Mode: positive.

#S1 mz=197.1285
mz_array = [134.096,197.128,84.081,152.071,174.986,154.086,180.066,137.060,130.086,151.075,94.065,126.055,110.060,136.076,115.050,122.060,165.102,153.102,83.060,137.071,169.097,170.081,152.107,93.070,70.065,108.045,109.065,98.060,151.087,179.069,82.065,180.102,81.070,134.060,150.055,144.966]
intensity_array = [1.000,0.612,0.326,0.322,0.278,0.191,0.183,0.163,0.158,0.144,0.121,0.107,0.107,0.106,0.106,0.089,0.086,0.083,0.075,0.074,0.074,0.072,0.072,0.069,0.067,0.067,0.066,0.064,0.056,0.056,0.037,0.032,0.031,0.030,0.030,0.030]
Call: Composition C10H17N2O2+; not identified further. Retention time: 1.3 min.
Peak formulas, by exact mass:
197.128 = precursor
169.097 = C8H13N2O2+ loss of C2H4
165.102 = C9H13N2O+ loss of CH4O
154.086 = C8H12NO2+ loss of C2H5N
153.102 = C8H13N2O+ loss of C2H4O
152.107 = C9H14NO+ loss of CH3NO
152.071 = C8H10NO2+ loss of C2H7N
151.087 = C8H11N2O+ loss of C2H6O
151.075 = C9H11O2+ loss of CH6N2
137.071 = C7H9N2O+ loss of C3H8O
137.060 = C8H9O2+ loss of C2H8N2
136.076 = C8H10NO+ loss of C2H7NO
134.096 = C9H12N+ loss of CH5NO2
130.086 = C6H12NO2+ loss of C4H5N
126.055 = C6H8NO2+ loss of C4H9N
122.060 = C7H8NO+ loss of C3H9NO
115.050 = C4H7N2O2+ loss of C6H10
110.060 = C6H8NO+ loss of C4H9NO
109.065 = C7H9O+ loss of C3H8N2O
108.045 = C6H6NO+ loss of C4H11NO
98.060 = C5H8NO+ loss of C5H9NO
94.065 = C6H8N+
93.070 = C7H9+
84.081 = C5H10N+
83.060 = C4H7N2+
70.065 = C4H8N+

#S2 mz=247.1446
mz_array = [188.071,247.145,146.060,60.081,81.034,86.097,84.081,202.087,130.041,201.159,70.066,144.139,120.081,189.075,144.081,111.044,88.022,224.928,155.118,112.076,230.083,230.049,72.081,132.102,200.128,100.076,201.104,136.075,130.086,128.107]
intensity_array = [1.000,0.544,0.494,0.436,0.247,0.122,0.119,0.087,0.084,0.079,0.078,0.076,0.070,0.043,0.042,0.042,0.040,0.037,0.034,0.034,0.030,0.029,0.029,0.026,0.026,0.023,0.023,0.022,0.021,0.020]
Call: [M+H]+ of C14H18N2O2. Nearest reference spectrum Hypaphorine, C[N+](C)(C)C(Cc1c[nH]c2ccccc12)C(=O)[O-]; the fit is partial, so an isomer is as likely. Compound class: Organic acids and derivatives / Carboxylic acids and derivatives. Retention time: 1.2 min.
Peak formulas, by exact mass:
247.145 = precursor
188.071 = C11H10NO2+ loss of C3H9N
146.060 = C9H8NO+
144.081 = C10H10N+
60.081 = C3H10N+

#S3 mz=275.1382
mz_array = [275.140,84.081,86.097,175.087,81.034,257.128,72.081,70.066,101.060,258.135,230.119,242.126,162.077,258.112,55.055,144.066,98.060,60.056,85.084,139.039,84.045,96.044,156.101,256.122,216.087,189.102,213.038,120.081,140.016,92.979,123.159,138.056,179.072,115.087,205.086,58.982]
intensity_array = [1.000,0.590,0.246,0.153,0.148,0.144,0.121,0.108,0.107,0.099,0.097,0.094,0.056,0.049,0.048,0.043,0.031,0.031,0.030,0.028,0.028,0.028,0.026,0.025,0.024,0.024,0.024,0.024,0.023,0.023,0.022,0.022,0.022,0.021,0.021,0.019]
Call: C15H19N2O3+; most likely C15H18N2O3 as [M+H]+. No structure assigned. Retention time: 1.2 min.
Peak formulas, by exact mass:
275.140 = precursor
258.135 = C15H18N2O2+•
258.112 = C15H16NO3+ loss of NH3
257.128 = C15H17N2O2+ loss of H2O
230.119 = C14H16NO2+ loss of CH3NO
189.102 = C11H13N2O+ loss of C4H6O2
175.087 = C10H11N2O+
156.101 = C8H14NO2+
144.066 = C6H10NO3+
139.039 = C7H7O3+
120.081 = C8H10N+
101.060 = C5H9O2+
98.060 = C5H8NO+
96.044 = C5H6NO+
86.097 = C5H12N+
84.081 = C5H10N+
84.045 = C4H6NO+
81.034 = C5H5O+
72.081 = C4H10N+
70.066 = C4H8N+
55.055 = C4H7+

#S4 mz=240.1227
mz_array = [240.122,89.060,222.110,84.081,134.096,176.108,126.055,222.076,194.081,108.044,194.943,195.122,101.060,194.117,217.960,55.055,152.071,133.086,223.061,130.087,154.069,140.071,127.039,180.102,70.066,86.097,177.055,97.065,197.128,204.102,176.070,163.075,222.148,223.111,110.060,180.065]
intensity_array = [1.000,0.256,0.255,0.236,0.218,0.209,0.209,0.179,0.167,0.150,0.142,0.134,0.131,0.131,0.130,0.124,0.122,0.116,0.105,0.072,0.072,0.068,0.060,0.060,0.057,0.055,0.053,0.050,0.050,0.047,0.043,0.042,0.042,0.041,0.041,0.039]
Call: Composition C12H18NO4+; not identified further. Retention time: 1.3 min.
Peak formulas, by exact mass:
240.122 = precursor
204.102 = C12H14NO2+ loss of 2 H2O
194.117 = C11H16NO2+ loss of CH2O2
194.081 = C10H12NO3+ loss of C2H6O
180.102 = C10H14NO2+ loss of C2H4O2
180.065 = C9H10NO3+ loss of C3H8O
177.055 = C10H9O3+ loss of C2H9NO
176.108 = C11H14NO+ loss of CH2O2 + H2O
176.070 = C10H10NO2+ loss of C2H8O2
163.075 = C10H11O2+ loss of C2H7NO2
152.071 = C8H10NO2+ loss of C4H8O2
140.071 = C7H10NO2+
134.096 = C9H12N+
133.086 = C6H13O3+
130.087 = C6H12NO2+
127.039 = C6H7O3+
126.055 = C6H8NO2+
110.060 = C6H8NO+
108.044 = C6H6NO+
101.060 = C5H9O2+
97.065 = C6H9O+
89.060 = C4H9O2+
86.097 = C5H12N+
84.081 = C5H10N+
70.066 = C4H8N+
55.055 = C4H7+

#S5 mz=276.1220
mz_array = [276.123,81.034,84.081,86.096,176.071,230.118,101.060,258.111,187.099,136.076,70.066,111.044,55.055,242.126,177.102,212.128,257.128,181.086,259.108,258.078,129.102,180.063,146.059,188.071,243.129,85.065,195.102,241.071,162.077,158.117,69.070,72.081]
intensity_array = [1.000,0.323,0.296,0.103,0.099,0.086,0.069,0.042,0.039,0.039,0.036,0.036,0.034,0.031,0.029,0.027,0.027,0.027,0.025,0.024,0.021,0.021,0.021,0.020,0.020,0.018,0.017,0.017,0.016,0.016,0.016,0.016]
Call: C15H18NO4+; most likely C15H17NO4 as [M+H]+. No structure assigned. Retention time: 1.2 min.
Peak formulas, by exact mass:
276.123 = precursor
230.118 = C14H16NO2+ loss of CH2O2
195.102 = C11H15O3+ loss of C4H3NO
188.071 = C11H10NO2+ loss of C4H8O2
187.099 = C12H13NO+•
181.086 = C10H13O3+ loss of C5H5NO
176.071 = C10H10NO2+
162.077 = C6H12NO4+
146.059 = C9H8NO+
136.076 = C8H10NO+
111.044 = C6H7O2+
101.060 = C5H9O2+
86.096 = C5H12N+
85.065 = C5H9O+
84.081 = C5H10N+
81.034 = C5H5O+
72.081 = C4H10N+
70.066 = C4H8N+
69.070 = C5H9+
55.055 = C4H7+

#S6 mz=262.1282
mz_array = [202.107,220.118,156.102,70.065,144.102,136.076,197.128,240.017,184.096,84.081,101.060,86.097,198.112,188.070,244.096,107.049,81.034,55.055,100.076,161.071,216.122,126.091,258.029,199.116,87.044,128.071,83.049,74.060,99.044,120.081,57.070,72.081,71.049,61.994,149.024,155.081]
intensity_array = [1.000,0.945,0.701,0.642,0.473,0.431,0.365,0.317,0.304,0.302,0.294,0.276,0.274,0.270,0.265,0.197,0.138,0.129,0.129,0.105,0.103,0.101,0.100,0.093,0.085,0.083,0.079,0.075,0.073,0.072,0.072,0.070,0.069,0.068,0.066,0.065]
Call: C11H20NO6+; most likely C11H19NO6 as [M+H]+. No structure assigned. Likely class: Carboxylic acids and derivatives. Retention time: 1.2 min.
Peak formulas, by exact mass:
220.118 = C9H18NO5+ loss of C2H2O
216.122 = C10H18NO4+ loss of CH2O2
202.107 = C9H16NO4+ loss of C2H4O2
198.112 = C10H16NO3+ loss of CH2O2 + H2O
184.096 = C9H14NO3+ loss of C2H6O3
156.102 = C8H14NO2+
149.024 = C8H5O3+
144.102 = C7H14NO2+
136.076 = C8H10NO+
128.071 = C6H10NO2+
126.091 = C7H12NO+
120.081 = C8H10N+
107.049 = C7H7O+
101.060 = C5H9O2+
100.076 = C5H10NO+
99.044 = C5H7O2+
87.044 = C4H7O2+
86.097 = C5H12N+
84.081 = C5H10N+
83.049 = C5H7O+
81.034 = C5H5O+
74.060 = C3H8NO+
72.081 = C4H10N+
71.049 = C4H7O+
70.065 = C4H8N+
57.070 = C4H9+
55.055 = C4H7+

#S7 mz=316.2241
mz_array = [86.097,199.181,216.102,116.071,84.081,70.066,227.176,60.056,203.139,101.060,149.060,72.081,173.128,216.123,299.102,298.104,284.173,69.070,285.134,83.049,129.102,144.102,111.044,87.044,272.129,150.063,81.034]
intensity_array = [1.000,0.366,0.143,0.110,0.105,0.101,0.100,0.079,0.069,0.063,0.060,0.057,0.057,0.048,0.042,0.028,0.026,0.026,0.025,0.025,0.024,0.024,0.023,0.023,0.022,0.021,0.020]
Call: C15H30N3O4+; most likely C15H29N3O4 as [M+H]+. No structure assigned. Retention time: 1.2 min.
Peak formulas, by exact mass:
227.176 = C12H23N2O2+ loss of C3H7NO2
216.123 = C10H18NO4+
203.139 = C9H19N2O3+
199.181 = C11H23N2O+
173.128 = C8H17N2O2+
149.060 = C9H9O2+
116.071 = C5H10NO2+
101.060 = C5H9O2+
86.097 = C5H12N+
84.081 = C5H10N+
72.081 = C4H10N+
70.066 = C4H8N+

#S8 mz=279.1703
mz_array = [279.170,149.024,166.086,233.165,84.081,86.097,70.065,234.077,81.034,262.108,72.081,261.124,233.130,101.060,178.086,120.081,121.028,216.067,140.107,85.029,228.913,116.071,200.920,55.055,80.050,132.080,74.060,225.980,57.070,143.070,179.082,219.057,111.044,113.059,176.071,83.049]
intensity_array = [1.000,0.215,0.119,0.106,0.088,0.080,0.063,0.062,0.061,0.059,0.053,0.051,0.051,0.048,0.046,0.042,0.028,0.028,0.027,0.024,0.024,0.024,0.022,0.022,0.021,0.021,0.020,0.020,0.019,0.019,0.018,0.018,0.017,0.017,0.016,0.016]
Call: Tentative composition C15H23N2O3+. Retention time: 1.2 min.
Peak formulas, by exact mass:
279.170 = precursor
233.165 = C14H21N2O+ loss of CH2O2
233.130 = C13H17N2O2+ loss of C2H6O
179.082 = C9H11N2O2+
178.086 = C10H12NO2+
176.071 = C10H10NO2+
166.086 = C9H12NO2+
149.024 = C8H5O3+
143.070 = C7H11O3+
140.107 = C8H14NO+
132.080 = C9H10N+
121.028 = C7H5O2+
120.081 = C8H10N+
116.071 = C5H10NO2+
113.059 = C6H9O2+
111.044 = C6H7O2+
101.060 = C5H9O2+
86.097 = C5H12N+
85.029 = C4H5O2+
84.081 = C5H10N+
83.049 = C5H7O+
81.034 = C5H5O+
80.050 = C5H6N+
74.060 = C3H8NO+
72.081 = C4H10N+
70.065 = C4H8N+
57.070 = C4H9+
55.055 = C4H7+

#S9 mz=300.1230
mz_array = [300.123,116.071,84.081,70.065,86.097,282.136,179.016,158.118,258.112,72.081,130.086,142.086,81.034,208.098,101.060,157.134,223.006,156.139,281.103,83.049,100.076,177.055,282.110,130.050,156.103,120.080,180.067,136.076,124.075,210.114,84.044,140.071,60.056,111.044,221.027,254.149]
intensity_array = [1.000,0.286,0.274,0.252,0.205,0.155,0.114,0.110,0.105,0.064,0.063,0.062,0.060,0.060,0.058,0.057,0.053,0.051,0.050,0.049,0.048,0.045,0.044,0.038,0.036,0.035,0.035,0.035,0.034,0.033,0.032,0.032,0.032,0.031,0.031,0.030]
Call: Tentative composition C17H18NO4+. Retention time: 1.3 min.
Peak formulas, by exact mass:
300.123 = precursor
281.103 = C17H15NO3+•
258.112 = C15H16NO3+ loss of C2H2O
177.055 = C10H9O3+
142.086 = C7H12NO2+
140.071 = C7H10NO2+
136.076 = C8H10NO+
130.086 = C6H12NO2+
130.050 = C5H8NO3+
124.075 = C7H10NO+
120.080 = C8H10N+
116.071 = C5H10NO2+
111.044 = C6H7O2+
101.060 = C5H9O2+
100.076 = C5H10NO+
86.097 = C5H12N+
84.081 = C5H10N+
84.044 = C4H6NO+
83.049 = C5H7O+
81.034 = C5H5O+
72.081 = C4H10N+
70.065 = C4H8N+

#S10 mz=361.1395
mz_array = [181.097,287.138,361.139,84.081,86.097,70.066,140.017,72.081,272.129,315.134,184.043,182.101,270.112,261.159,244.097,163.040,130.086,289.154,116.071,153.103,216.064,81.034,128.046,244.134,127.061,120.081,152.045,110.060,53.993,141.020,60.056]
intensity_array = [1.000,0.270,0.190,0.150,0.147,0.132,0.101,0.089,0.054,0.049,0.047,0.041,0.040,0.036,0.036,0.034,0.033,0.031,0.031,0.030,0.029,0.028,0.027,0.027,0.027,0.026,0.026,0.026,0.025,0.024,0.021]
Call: C18H21N2O6+; most likely C18H20N2O6 as [M+H]+. No structure assigned. Retention time: 1.3 min.
Peak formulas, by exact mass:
361.139 = precursor
315.134 = C17H19N2O4+ loss of CH2O2
287.138 = C16H19N2O3+ loss of C2H2O3
272.129 = C16H18NO3+ loss of C2H3NO3
270.112 = C16H16NO3+ loss of C2H5NO3
181.097 = C9H13N2O2+
86.097 = C5H12N+
84.081 = C5H10N+
72.081 = C4H10N+
70.066 = C4H8N+

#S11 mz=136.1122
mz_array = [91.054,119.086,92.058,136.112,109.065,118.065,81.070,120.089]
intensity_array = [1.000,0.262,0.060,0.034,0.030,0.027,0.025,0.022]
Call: Composition C9H14N+; not identified further. Likely class: Benzene and substituted derivatives. Retention time: 1.1 min.
Peak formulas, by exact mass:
136.112 = precursor
119.086 = C9H11+ loss of NH3
91.054 = C7H7+ loss of C2H7N

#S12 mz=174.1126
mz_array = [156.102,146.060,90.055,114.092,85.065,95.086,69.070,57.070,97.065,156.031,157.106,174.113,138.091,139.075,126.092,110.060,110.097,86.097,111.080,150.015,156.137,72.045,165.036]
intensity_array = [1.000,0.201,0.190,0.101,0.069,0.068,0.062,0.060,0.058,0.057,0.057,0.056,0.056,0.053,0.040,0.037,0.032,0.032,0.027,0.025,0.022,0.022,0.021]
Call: C8H16NO3+; most likely C8H15NO3 as [M+H]+. No structure assigned. Likely class: Carboxylic acids and derivatives. Retention time: 1.2 min.
Peak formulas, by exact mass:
174.113 = precursor
156.102 = C8H14NO2+ loss of H2O
139.075 = C8H11O2+ loss of H2O + NH3
138.091 = C8H12NO+ loss of 2 H2O
114.092 = C6H12NO+ loss of C2H4O2
97.065 = C6H9O+ loss of C2H7NO2
95.086 = C7H11+ loss of CH5NO3
90.055 = C3H8NO2+ loss of C5H8O
85.065 = C5H9O+ loss of C3H7NO2
69.070 = C5H9+
57.070 = C4H9+

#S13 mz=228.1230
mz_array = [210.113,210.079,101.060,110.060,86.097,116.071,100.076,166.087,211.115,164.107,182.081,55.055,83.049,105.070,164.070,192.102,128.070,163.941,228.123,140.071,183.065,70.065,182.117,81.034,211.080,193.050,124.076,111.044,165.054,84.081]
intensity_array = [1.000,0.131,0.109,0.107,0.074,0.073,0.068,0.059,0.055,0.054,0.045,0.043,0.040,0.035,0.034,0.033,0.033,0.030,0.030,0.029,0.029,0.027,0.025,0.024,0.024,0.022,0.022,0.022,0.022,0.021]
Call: Composition C11H18NO4+; not identified further. Retention time: 1.3 min.
Peak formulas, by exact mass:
228.123 = precursor
210.113 = C11H16NO3+ loss of H2O
182.081 = C9H12NO3+ loss of C2H6O
166.087 = C9H12NO2+ loss of C2H6O2
164.107 = C10H14NO+ loss of CH2O2 + H2O
116.071 = C5H10NO2+
110.060 = C6H8NO+
101.060 = C5H9O2+
100.076 = C5H10NO+
86.097 = C5H12N+
83.049 = C5H7O+
55.055 = C4H7+

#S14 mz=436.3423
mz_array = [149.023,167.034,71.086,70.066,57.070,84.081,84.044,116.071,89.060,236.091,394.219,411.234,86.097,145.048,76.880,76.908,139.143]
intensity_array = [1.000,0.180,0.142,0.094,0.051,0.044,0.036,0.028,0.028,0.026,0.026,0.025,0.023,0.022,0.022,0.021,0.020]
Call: C26H46NO4+; most likely C26H42O4 as [M+NH4]+. No structure assigned. Likely class: Benzene and substituted derivatives. Retention time: 1.2 min.
Peak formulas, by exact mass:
167.034 = C8H7O4+
149.023 = C8H5O3+
71.086 = C5H11+
57.070 = C4H9+

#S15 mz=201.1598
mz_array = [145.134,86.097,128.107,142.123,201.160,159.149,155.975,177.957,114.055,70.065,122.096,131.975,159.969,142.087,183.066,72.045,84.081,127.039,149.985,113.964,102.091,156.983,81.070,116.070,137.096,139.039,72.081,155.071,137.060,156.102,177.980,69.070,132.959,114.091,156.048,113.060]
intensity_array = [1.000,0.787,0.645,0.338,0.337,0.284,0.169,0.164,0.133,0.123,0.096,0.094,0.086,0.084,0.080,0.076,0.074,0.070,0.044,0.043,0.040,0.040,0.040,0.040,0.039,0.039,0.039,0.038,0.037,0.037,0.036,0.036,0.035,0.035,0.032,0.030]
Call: C10H20N2O2, [M+H]+: C(C)(=O)NCCCCCNC(=O)CC or an isomer (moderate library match). Retention time: 1.3 min.
Peak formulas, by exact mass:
201.160 = precursor
159.149 = C8H19N2O+ loss of C2H2O
145.134 = C7H17N2O+ loss of C3H4O
142.123 = C8H16NO+ loss of C2H5NO
128.107 = C7H14NO+ loss of C3H7NO
116.070 = C5H10NO2+ loss of C5H11N
114.091 = C6H12NO+ loss of C4H9NO
86.097 = C5H12N+
84.081 = C5H10N+
72.081 = C4H10N+
72.045 = C3H6NO+
70.065 = C4H8N+
69.070 = C5H9+

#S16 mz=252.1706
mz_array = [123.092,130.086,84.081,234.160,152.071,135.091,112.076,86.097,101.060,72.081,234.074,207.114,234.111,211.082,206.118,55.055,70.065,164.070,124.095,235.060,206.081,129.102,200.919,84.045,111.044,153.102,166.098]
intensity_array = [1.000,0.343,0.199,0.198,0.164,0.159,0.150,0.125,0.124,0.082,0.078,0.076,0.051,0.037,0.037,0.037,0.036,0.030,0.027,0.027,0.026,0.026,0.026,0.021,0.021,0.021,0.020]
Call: Composition C13H22N3O2+; not identified further. Retention time: 1.3 min.
Peak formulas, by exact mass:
234.160 = C13H20N3O+ loss of H2O
207.114 = C11H15N2O2+ loss of C2H7N
152.071 = C8H10NO2+
135.091 = C8H11N2+
130.086 = C6H12NO2+
123.092 = C7H11N2+
112.076 = C6H10NO+
101.060 = C5H9O2+
86.097 = C5H12N+
84.081 = C5H10N+
72.081 = C4H10N+

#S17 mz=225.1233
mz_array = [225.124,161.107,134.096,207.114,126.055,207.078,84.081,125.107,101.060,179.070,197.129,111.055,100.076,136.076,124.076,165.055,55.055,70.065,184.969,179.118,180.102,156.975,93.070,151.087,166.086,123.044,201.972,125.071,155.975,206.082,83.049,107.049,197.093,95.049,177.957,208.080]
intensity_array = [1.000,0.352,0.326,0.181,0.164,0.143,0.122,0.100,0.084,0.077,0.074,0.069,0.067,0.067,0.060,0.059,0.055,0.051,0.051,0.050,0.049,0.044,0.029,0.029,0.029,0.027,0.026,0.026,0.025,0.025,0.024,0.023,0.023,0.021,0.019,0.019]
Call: Composition C11H17N2O3+; not identified further. Retention time: 1.2 min.
Peak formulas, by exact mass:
225.124 = precursor
207.114 = C11H15N2O2+ loss of H2O
197.129 = C10H17N2O2+ loss of CO
197.093 = C9H13N2O3+ loss of C2H4
180.102 = C10H14NO2+ loss of CH3NO
179.118 = C10H15N2O+ loss of CH2O2
179.070 = C10H11O3+ loss of CH6N2
166.086 = C9H12NO2+ loss of C2H5NO
165.055 = C9H9O3+ loss of C2H8N2
161.107 = C10H13N2+ loss of CH2O2 + H2O
151.087 = C8H11N2O+ loss of C3H6O2
136.076 = C8H10NO+ loss of C3H7NO2
134.096 = C9H12N+ loss of C2H5NO3
126.055 = C6H8NO2+ loss of C5H9NO
125.107 = C7H13N2+
125.071 = C6H9N2O+
124.076 = C7H10NO+
123.044 = C7H7O2+
111.055 = C5H7N2O+
107.049 = C7H7O+
101.060 = C5H9O2+
100.076 = C5H10NO+
95.049 = C6H7O+
93.070 = C7H9+
84.081 = C5H10N+
83.049 = C5H7O+
70.065 = C4H8N+
55.055 = C4H7+

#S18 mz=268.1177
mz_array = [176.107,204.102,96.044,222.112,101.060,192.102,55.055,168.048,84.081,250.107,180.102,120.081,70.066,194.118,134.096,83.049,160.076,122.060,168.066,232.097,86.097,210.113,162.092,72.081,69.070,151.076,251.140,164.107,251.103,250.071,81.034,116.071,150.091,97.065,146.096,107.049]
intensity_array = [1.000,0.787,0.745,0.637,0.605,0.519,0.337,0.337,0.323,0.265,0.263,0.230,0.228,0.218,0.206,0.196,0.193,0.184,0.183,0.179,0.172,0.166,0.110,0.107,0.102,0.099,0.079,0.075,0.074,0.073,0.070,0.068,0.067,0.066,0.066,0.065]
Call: Unknown. Retention time: 1.2 min.

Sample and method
Source: Homo sapiens
Instrument: Q Exactive
Study design: Human stool samples were stored either dry or in buffer to optimise fecal metabolomics sample handling. Paired samples from the same specimens were compared between the two storage conditions, alongside blanks, washes and standard mixes.
Material: stool
Method: C18 RP UHPLC positive, Q Exactive
Treatment: stored dry (no buffer)
Title: Neurogerm Core buffer-stored samples.
Keywords: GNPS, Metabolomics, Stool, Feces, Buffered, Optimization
